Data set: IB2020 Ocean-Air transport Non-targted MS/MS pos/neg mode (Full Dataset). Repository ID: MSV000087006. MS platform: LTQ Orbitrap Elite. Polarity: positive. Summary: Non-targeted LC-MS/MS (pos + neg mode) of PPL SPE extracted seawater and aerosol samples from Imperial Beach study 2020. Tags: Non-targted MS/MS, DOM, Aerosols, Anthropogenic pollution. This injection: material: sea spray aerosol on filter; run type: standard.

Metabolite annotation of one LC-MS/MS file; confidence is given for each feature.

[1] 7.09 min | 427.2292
123.0410 [48] "C5H8NaO2+"
179.1033 [31] "C9H16NaO2+"
181.0833 [27] "C8H14NaO3+"
183.0623 [59] "C7H12NaO4+"
193.1193 [55] "C10H18NaO2+"
223.0924 [29] "C10H16NaO4+"
235.1294 [66] "C12H20NaO3+"
255.1194 [100] "C11H20NaO5+"
295.1497 [34] "C14H24NaO5+"
427.2274 [89] "precursor"
-> Likely formula C20H36O8 ([M+Na]+, ion C20H36NaO8+).

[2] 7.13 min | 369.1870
95.0462 [12] "C4H8NaO+"
123.0411 [12] "C5H8NaO2+"
135.0774 [46] "C7H12NaO+"
177.0880 [96] "C9H14NaO2+"
181.0828 [15] "C8H14NaO3+"
183.0621 [100] "C7H12NaO4+"
237.1091 [56] "C11H18NaO4+"
279.1187 [12] "C13H20NaO5+ (C4H10O2 lost)"
309.1651 [21] "C15H26NaO5+ (C2H4O2 lost)"
369.1870 [82] "precursor"
-> Likely formula C17H30O7 ([M+Na]+, ion C17H30NaO7+).

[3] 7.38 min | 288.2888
71.0851 [1] "C5H11+"
85.1008 [1] "C6H13+"
88.0752 [1]
106.0858 [10]
288.2888 [100] "precursor"
-> The ion is C17H38NO2+.

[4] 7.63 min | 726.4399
98.0956 [10] "C6H12N+"
116.0701 [13] "C5H10NO2+"
158.1168 [100] "C8H16NO2+"
159.8968 [3]
186.1314 [4]
219.1366 [4]
303.1576 [20] "C18H23O4+"
321.1671 [7]
361.1990 [14] "C21H29O5+"
379.2083 [20]
-> The ion is C38H64NO12+. Class: Organooxygen compounds.

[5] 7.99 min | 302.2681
71.0853 [2] "C5H11+"
74.0596 [6] "C3H8NO+"
85.1007 [1] "C6H13+"
102.0542 [2] "C4H8NO2+"
120.0650 [25] "C4H10NO3+"
194.2362 [1]
241.2336 [1]
256.2626 [11] "C16H34NO+ (CH2O2 lost)"
267.8560 [1]
302.2679 [100] "precursor"
-> Likely formula C17H35NO3 ([M+H]+, ion C17H36NO3+). Class: Carboxylic acids and derivatives.

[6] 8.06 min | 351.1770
123.0412 [10] "C5H8NaO2+"
123.0799 [6] "C8H11O+"
163.0715 [8] "C8H12NaO2+"
235.1285 [6]
261.1466 [10] "C16H21O3+ (CH7NaO3 lost)"
263.1623 [15] "C16H23O3+ (CH5NaO3 lost)"
291.1555 [9] "C15H24NaO4+ (C2H4O2 lost)"
293.1353 [14] "C14H22NaO5+ (C3H6O lost)"
333.2026 [9]
351.1764 [100] "precursor"
-> The ion is C17H28NaO6+.
Possible structures for C17H28O6 [M+Na]+ (probability): 9% Cytospolide G, CC(=O)OC1C=CCCC(O)C(CCCC(C)O)OC(=O)C1C; 4% Cytospolide P, CCCCCC1OC(=O)C(C)C(=O)CC(OC(C)=O)CCC1O; 87% other

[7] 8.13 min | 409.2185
123.0411 [69] "C5H8NaO2+"
137.0571 [21] "C6H10NaO2+"
177.0883 [17] "C9H14NaO2+"
179.1038 [58] "C9H16NaO2+"
181.0826 [27] "C8H14NaO3+"
223.0934 [36] "C10H16NaO4+"
235.1311 [20] "C14H19O3+"
237.1090 [17] "C11H18NaO4+"
295.1502 [37] "C14H24NaO5+"
409.2170 [100] "precursor"
-> Likely formula C20H34O7 ([M+Na]+, ion C20H34NaO7+).

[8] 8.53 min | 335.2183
111.0042 [2] "C3H4NaO3+"
247.2023 [26] "C15H28NaO+ (C3H4O3 lost)"
273.2180 [8] "C17H30NaO+ (CH2O3 lost)"
275.1606 [2] "C15H24NaO3+ (C3H8O lost)"
277.1410 [2]
277.1767 [2] "C15H26NaO3+ (C3H6O lost)"
289.2114 [2]
317.1795 [1]
317.2073 [31] "C18H30NaO3+ (H2O lost)"
335.2171 [100] "precursor"
-> Likely formula C18H32O4 ([M+Na]+, ion C18H32NaO4+).

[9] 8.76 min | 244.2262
62.0596 [100] "C2H8NO+"
85.1006 [13]
95.0848 [22] "C7H11+"
97.1006 [7]
109.1002 [16] "C8H13+"
171.8892 [5]
183.1726 [14]
226.2160 [21] "C14H28NO+ (H2O lost)"
227.1998 [92] "C14H27O2+ (NH3 lost)"
244.2267 [64] "precursor"
-> Neutral formula C14H29NO2 ([M+H]+); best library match N-lauroylethanolamine, SMILES CCCCCCCCCCCC(=O)NCCO. Chain, branch and double-bond positions are not determined. Compound class: Organonitrogen compounds.

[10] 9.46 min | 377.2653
111.0049 [3] "C3H4NaO3+"
146.9814 [8]
221.0541 [6]
277.1168 [24]
289.2493 [45] "C18H34NaO+ (C3H4O3 lost)"
315.2645 [12] "C20H36NaO+ (CH2O3 lost)"
321.1425 [15]
331.2614 [3]
359.2545 [46] "C21H36NaO3+ (H2O lost)"
377.2649 [100] "precursor"
-> Likely formula C21H38O4 ([M+Na]+, ion C21H38NaO4+).

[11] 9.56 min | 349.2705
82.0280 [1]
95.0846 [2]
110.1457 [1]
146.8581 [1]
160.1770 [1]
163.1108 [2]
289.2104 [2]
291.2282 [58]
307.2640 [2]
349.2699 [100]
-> No confident match or formula.

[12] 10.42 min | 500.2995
69.0699 [9] "C5H9+"
91.0538 [100] "C7H7+"
107.9346 [4]
111.1163 [43] "C8H15+"
114.0670 [4]
134.1744 [4]
151.1762 [4]
199.1690 [11] "C12H23O2+"
337.1013 [4]
372.1634 [7]
-> Likely formula C29H38O6 ([M+NH4]+, ion C29H42NO6+). Class: Benzene and substituted derivatives.

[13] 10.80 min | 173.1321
91.0546 [1] "C7H7+ (C6H10 lost)"
105.0693 [1] "C8H9+ (C5H8 lost)"
117.0696 [2] "C9H9+ (C4H8 lost)"
119.0853 [1] "C9H11+ (C4H6 lost)"
131.0850 [12] "C10H11+ (C3H6 lost)"
131.9294 [1]
145.1009 [3] "C11H13+ (C2H4 lost)"
149.9399 [11]
167.9503 [1]
173.1319 [100] "precursor"
-> The ion is C13H17+.

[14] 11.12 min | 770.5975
69.0696 [13] "C5H9+"
83.0851 [18] "C6H11+"
87.0436 [11] "C4H7O2+"
89.0592 [100] "C4H9O2+"
95.0852 [13] "C7H11+"
97.1006 [30] "C7H13+"
111.1163 [20] "C8H15+"
123.1162 [10] "C9H15+"
133.0855 [86] "C6H13O3+"
177.1116 [26] "C8H17O4+"
-> Likely formula C40H80O12 ([M+NH4]+, ion C40H84NO12+). Class: Organooxygen compounds.
Possible structures for C40H80O12 [M+NH4]+ (probability): 20% CCCCCCCCC=CCCCCCCCCOCCOCCOCCOCCOCCOCCOCCOCCOCCOCCOCCO (in silico); 80% other

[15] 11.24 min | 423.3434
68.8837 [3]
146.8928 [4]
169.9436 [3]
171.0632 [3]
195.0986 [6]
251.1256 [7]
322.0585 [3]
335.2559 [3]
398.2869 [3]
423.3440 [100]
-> No confident match or formula.

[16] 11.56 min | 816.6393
57.0703 [7] "C4H9+"
85.1009 [14] "C6H13+"
87.0435 [11] "C4H7O2+"
89.0592 [100] "C4H9O2+"
117.0904 [10] "C6H13O2+"
130.0856 [11]
133.0854 [80] "C6H13O3+"
177.1113 [26] "C8H17O4+"
493.2270 [7]
816.6282 [11] "precursor"
-> Likely formula C42H86O13 ([M+NH4]+, ion C42H90NO13+). Class: Organooxygen compounds.
Possible structures for C42H86O13 [M+NH4]+ (probability): 48% CCCCCCCCCCCCCCCCCCOCCOCCOCCOCCOCCOCCOCCOCCOCCOCCOCCOCCO; 3% CCCCCCCCC(CCCCCCCC)COCCOCCOCCOCCOCCOCCOCCOCCOCCOCCOCCOCCO; 49% other
